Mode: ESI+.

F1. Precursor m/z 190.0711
above 50% of base peak: 130.0501 [C5H8NO3+ from *CC(N=C(C)O)C(=O)O] | 10-50%: 84.0450 [C4H6NO+] / 102.0555 [C4H8NO2+] / 148.0606 [C5H10NO4+] | below 10%: 103.0394 / 144.0656 [C6H10NO3+] / 172.0606 [C7H10NO4+]
-> C7H11NO5, seen as [M+H]+. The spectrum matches N-acetyl-dl-glutamic acid, CC(O)=NC(CCC(=O)O)C(=O)O (MSI level 2). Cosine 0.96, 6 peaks. It comes off at 248 s.

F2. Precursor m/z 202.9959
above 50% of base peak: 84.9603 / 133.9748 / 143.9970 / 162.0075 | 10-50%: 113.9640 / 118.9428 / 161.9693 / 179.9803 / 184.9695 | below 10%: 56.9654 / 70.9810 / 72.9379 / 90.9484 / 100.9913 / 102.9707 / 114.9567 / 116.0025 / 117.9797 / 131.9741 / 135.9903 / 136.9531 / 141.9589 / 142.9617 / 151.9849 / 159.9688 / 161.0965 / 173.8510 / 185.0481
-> No confident match or formula. It comes off at 328 s.

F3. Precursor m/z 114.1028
above 50% of base peak: 114.1030 [C5H12N3+ precursor] | 10-50%: 55.0549 [C4H7+] / 72.0563 / 72.0815 [C4H10N+] / 72.9378 / 73.0475 / 91.0580 / 97.0765 [C5H9N2+] | below 10%: 56.0502 [C3H6N+] / 58.0659 [C3H8N+] / 58.8950 / 59.0610 [C2H7N2+] / 60.0564 / 64.0386 / 64.0636 / 69.0706 / 78.0380 / 79.0550 / 80.0501 / 84.0813 / 90.9483 / 95.9784 / 99.0921 / 112.1126
-> The ion is C5H12N3+. May be an in-source fragment. Estimated probability 0.98. It comes off at 165 s.

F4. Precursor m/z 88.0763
above 50% of base peak: 60.0451 [C2H6NO+] / 70.0658 [C4H8N+] / 88.0763 [C4H10NO+ precursor] | 10-50%: 56.9655 / 71.0135 | below 10%: 79.0187
-> Ion C4H10NO+, likely [M+H]+ of C4H9NO; structure open. Estimated probability 0.91. It comes off at 72 s.
Ranked candidates for C4H9NO [M+H]+: N-ethylacetamide, CCNC(C)=O (0.43); 3-methylazetidin-2-ol, CC1CNC1O (0.06); 1-methylazetidin-2-ol, CN1CCC1O (0.06); 2-methylazetidin-2-ol, CC1(O)CCN1 (0.04); other (0.41)

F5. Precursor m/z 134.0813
above 50% of base peak: 88.0763 [C4H10NO+] / 106.0867 [C4H12NO2+] / 116.0710 [C5H10NO2+] | 10-50%: 70.0658 [C4H8N+] / 134.0814 [C5H12NO3+ precursor] | below 10%: 72.0451 [C3H6NO+] / 88.0399
-> Neutral formula C5H11NO3 ([M+H]+); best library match N,N-Bis(2-hydroxyethyl)formamide, SMILES O=CN(CCO)CCO. A positional isomer or stereoisomer could give the same spectrum. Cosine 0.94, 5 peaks. It comes off at 228 s.

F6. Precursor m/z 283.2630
above 50% of base peak: 283.2633 [C18H35O2+ precursor] | 10-50%: 69.0705 [C5H9+] / 81.0704 [C6H9+] / 83.0860 [C6H11+] / 95.0861 [C7H11+] / 97.1015 [C7H13+] / 109.1015 [C8H13+] | below 10%: 50.0395 / 55.0549 [C4H7+] / 55.0736 / 57.0704 [C4H9+] / 67.0548 [C5H7+] / 71.0498 [C4H7O+] / 71.0862 [C5H11+] / 84.9602 / 85.0653 [C5H9O+] / 93.0702 [C7H9+] / 121.1018 [C9H13+] / 123.1170 [C9H15+] / 135.1169 [C10H15+] / 149.1324 [C11H17+] / 151.1481 [C11H19+] / 220.8374 / 247.0616 / 247.1244 / 247.2429 [C18H31+] / 265.2521 / 270.0733
-> Ion C18H35O2+, likely [M+H]+ of C18H34O2; structure open. Estimated probability 0.77. It comes off at 308 s.

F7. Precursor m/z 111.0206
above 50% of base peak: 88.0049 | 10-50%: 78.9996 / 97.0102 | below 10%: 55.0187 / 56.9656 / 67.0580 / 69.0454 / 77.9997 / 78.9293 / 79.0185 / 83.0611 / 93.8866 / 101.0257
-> Unassigned. It comes off at 68 s.

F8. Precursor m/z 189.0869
above 50% of base peak: 189.0871 [C7H13N2O4+ precursor] | 10-50%: 84.0450 [C4H6NO+] / 102.0554 [C4H8NO2+] / 130.0501 [C5H8NO3+] / 161.0190 / 172.0802 | below 10%: 72.0813 [C4H10N+] / 85.0289 [C4H5O2+] / 85.0484 / 98.9759 / 110.9757 / 123.0036 / 125.0713 [C6H9N2O+] / 126.0551 [C6H8NO2+] / 128.9860 / 129.0035 / 131.0534 / 131.0815 [C5H11N2O2+] / 143.0814 [C6H11N2O2+] / 144.0655 [C6H10NO3+] / 144.0849 / 146.9962 / 148.0605 [C5H10NO4+] / 153.0659 [C7H9N2O2+] / 169.0078 / 171.0233 / 171.0765 [C7H11N2O3+] / 179.0295
-> Ion C7H13N2O4+, likely [M+H]+ of C7H12N2O4; structure open. Estimated probability 0.92. It comes off at 198 s.
Ranked candidates for C7H12N2O4 [M+H]+: 2-(1-aminoethylideneamino)pentanedioic acid, CC(N)=NC(CCC(=O)O)C(=O)O (0.44); 2-(ethyldiazenyl)pentanedioic acid, CCN=NC(CCC(=O)O)C(=O)O (0.06); 2-(methyliminomethylamino)pentanedioic acid, CN=CNC(CCC(=O)O)C(=O)O (0.05); other (0.45)

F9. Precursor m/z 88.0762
above 50% of base peak: 60.0452 [C2H6NO+] / 88.0763 [C4H10NO+ precursor] | 10-50%: 56.9655 / 70.0658 [C4H8N+] / 71.0135 | below 10%: 60.9292 / 71.0497 [C4H7O+]
-> Ion C4H10NO+, likely [M+H]+ of C4H9NO; structure open. Estimated probability 0.91. It comes off at 41 s.
Ranked candidates for C4H9NO [M+H]+: N-ethylacetamide, CCNC(C)=O (0.43); 3-methylazetidin-2-ol, CC1CNC1O (0.06); 1-methylazetidin-2-ol, CN1CCC1O (0.06); 2-methylazetidin-2-ol, CC1(O)CCN1 (0.04); other (0.41)

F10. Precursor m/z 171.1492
above 50% of base peak: 171.1494 [C9H19N2O+ precursor] | 10-50%: 72.0451 [C3H6NO+] / 89.0715 [C3H9N2O+] / 148.0277 | below 10%: 55.0549 [C4H7+] / 66.8844 / 67.0548 [C5H7+] / 69.0705 [C5H9+] / 83.0497 [C5H7O+] / 83.0861 [C6H11+] / 88.9530 / 98.9847 / 107.0860 [C8H11+] / 120.0329 / 125.0237 / 129.9795 / 130.0172 / 135.1166 / 137.9472 / 138.0428 / 153.0912 / 153.1280 / 165.9702
-> Ion C9H19N2O+, likely [M+H]+ of C9H18N2O; structure open. Estimated probability 0.97. It comes off at 232 s.

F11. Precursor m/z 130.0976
above 50% of base peak: 70.0658 [C4H8N+] | 10-50%: 78.9978 / 84.0450 [C4H6NO+] / 97.0081 / 112.0873 [C5H10N3+] / 120.0240 / 130.0979 [C5H12N3O+ precursor] | below 10%: 49.9997 / 56.0502 [C3H6N+] / 56.9656 / 57.0706 / 68.9527 / 71.0498 [C4H7O+] / 72.0815 [C4H10N+] / 85.0293 / 85.0654 / 88.1245 / 88.9533 / 89.0077 / 94.0494 / 98.0720 / 98.9760 / 103.1339 / 119.0181 / 128.0237
-> The ion is C5H12N3O+. Estimated probability 0.97. It comes off at 203 s.

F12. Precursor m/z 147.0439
above 50% of base peak: 119.0495 [C8H7O+] / 147.0442 [C9H7O2+ precursor] | 10-50%: 91.0548 [C7H7+] / 123.9645 / 124.0153 | below 10%: 64.9280 / 105.9542 / 142.0259
-> The ion is C9H7O2+. Estimated probability 1.00. It comes off at 398 s.

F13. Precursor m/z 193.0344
above 50% of base peak: 129.0185 [C5H5O4+] | 10-50%: 111.0082 [C5H3O3+] / 139.0026 / 151.9370 / 157.0133 [C6H5O5+] / 169.9479 | below 10%: 68.9978 [C3HO2+] / 73.0290 / 87.0082 / 97.9918 / 101.0238 / 115.0029 [C4H3O4+] / 116.0023 / 133.9265 / 133.9312 / 133.9686 / 133.9745 / 147.0291 [C5H7O5+] / 151.9789 / 164.9845 / 174.9917 / 175.0008
-> [M+H]+ of C6H8O7. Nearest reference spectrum Citric acid, OC(=O)CC(O)(CC(=O)O)C(=O)O; the fit is partial, so an isomer is as likely. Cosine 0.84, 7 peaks. It comes off at 247 s.

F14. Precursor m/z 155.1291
above 50% of base peak: 72.0815 [C4H10N+] / 97.0766 [C5H9N2+] / 113.1077 [C6H13N2+] / 114.1030 [C5H12N3+] / 155.1293 [C7H15N4+ precursor] | 10-50%: 59.0611 [C2H7N2+] / 72.9378 / 113.9641 | below 10%: 55.0298 [C2H3N2+] / 67.0549 / 70.0658 [C4H8N+] / 90.9482 / 95.0861 / 96.0642 / 99.0038 / 109.1017 / 118.9429 / 131.9745 / 136.9531 / 138.0936 / 138.1027 [C7H12N3+]
-> The ion is C7H15N4+. Estimated probability 1.00. It comes off at 167 s.

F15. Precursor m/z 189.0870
above 50% of base peak: 189.0872 [C7H13N2O4+ precursor] | 10-50%: 84.0450 [C4H6NO+] / 102.0554 [C4H8NO2+] / 130.0502 [C5H8NO3+] / 148.0276 | below 10%: 59.0611 [C2H7N2+] / 85.0290 [C4H5O2+] / 85.0654 [C5H9O+] / 102.0223 / 102.0917 [C5H12NO+] / 120.0327 / 126.0553 [C6H8NO2+] / 129.9793 / 130.0172 / 131.0343 [C5H7O4+] / 131.9746 / 132.9586 / 132.9822 / 138.0433 / 143.0817 [C6H11N2O2+] / 144.0658 [C6H10NO3+] / 148.0605 [C5H10NO4+] / 153.0659 [C7H9N2O2+] / 161.0591 / 166.0381 / 171.0054 / 171.0765 [C7H11N2O3+] / 172.0607 [C7H10NO4+]
-> Ion C7H13N2O4+, likely [M+H]+ of C7H12N2O4; structure open. Estimated probability 0.92. It comes off at 219 s.
Ranked candidates for C7H12N2O4 [M+H]+: 2-(1-aminoethylideneamino)pentanedioic acid, CC(N)=NC(CCC(=O)O)C(=O)O (0.44); 2-(ethyldiazenyl)pentanedioic acid, CCN=NC(CCC(=O)O)C(=O)O (0.06); 2-(methyliminomethylamino)pentanedioic acid, CN=CNC(CCC(=O)O)C(=O)O (0.05); other (0.45)

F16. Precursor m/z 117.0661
above 50% of base peak: 117.0661 [C4H9N2O2+ precursor] | 10-50%: 56.0503 [C3H6N+] / 71.0611 [C3H7N2+] / 72.0451 [C3H6NO+] / 76.0400 [C2H6NO2+] / 85.0402 [C3H5N2O+] / 100.0399 [C4H6NO2+] | below 10%: 50.0225 / 58.0295 [C2H4NO+] / 59.0611 [C2H7N2+] / 86.9054 / 99.0558 [C4H7N2O+] / 110.9989
-> The ion is C4H9N2O2+. Class: Carboxylic acids and derivatives. Estimated probability 1.00. It comes off at 191 s.

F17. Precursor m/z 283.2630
above 50% of base peak: 283.2633 [C18H35O2+ precursor] | 10-50%: 81.0705 [C6H9+] / 95.0860 [C7H11+] / 109.1016 [C8H13+] | below 10%: 55.0550 [C4H7+] / 57.0707 [C4H9+] / 62.9887 / 67.0549 [C5H7+] / 69.0706 [C5H9+] / 71.0500 [C4H7O+] / 83.0861 [C6H11+] / 85.0655 [C5H9O+] / 85.1016 [C6H13+] / 97.1018 [C7H13+] / 121.1016 [C9H13+] / 123.1169 [C9H15+] / 126.9171 / 135.1171 [C10H15+] / 149.1327 [C11H17+] / 192.8878 / 231.8991 / 232.7396 / 247.2432 [C18H31+] / 249.2789 / 259.8949 / 265.2158 / 265.2531 [C18H33O+]
-> Ion C18H35O2+, likely [M+H]+ of C18H34O2; structure open. Estimated probability 0.78. It comes off at 339 s.

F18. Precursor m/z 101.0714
above 50% of base peak: 59.0611 [C2H7N2+] | 10-50%: 55.0551 / 59.0499 [C3H7O+] / 83.0497 / 83.0609 [C4H7N2+] / 89.0026 / 101.0714 [C4H9N2O+ precursor] | below 10%: 53.0405 / 60.0452 [C2H6NO+] / 73.0291 / 99.0034
-> Ion C4H9N2O+, likely [M+H]+ of C4H8N2O; structure open. Estimated probability 0.97. It comes off at 33 s.
Ranked candidates for C4H8N2O [M+H]+: N'-ethenylacetohydrazide, C=CNNC(C)=O (0.11); other (0.89)

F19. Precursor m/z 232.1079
above 50% of base peak: 174.0551 [C10H8NO2+] / 232.1081 [C12H14N3O2+ precursor] | 10-50%: 162.0550 [C9H8NO2+] / 215.0814 [C12H11N2O2+] | below 10%: 59.0611 / 146.0606 [C9H8NO+] / 173.0711 [C10H9N2O+] / 191.0816 [C10H11N2O2+]
-> The ion is C12H14N3O2+. Estimated probability 0.99. It comes off at 359 s.

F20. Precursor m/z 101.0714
above 50% of base peak: 59.0611 [C2H7N2+] / 60.0451 [C2H6NO+] | 10-50%: 55.0550 / 83.0609 [C4H7N2+] / 101.0714 [C4H9N2O+ precursor] | below 10%: 56.0504 [C3H6N+] / 63.9764 / 83.0498 / 90.0323
-> The ion is C4H9N2O+. Estimated probability 0.95. It comes off at 360 s.

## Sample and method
Sample origin: Gossypium
MS platform: Q Exactive
Preparation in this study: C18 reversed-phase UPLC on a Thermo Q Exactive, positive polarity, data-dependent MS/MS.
Sample: method: C18 reversed phase UPLC, positive mode, Q Exactive; material: cotton leaves
Project: Massive Cotton pos gutcontent faeces
Repository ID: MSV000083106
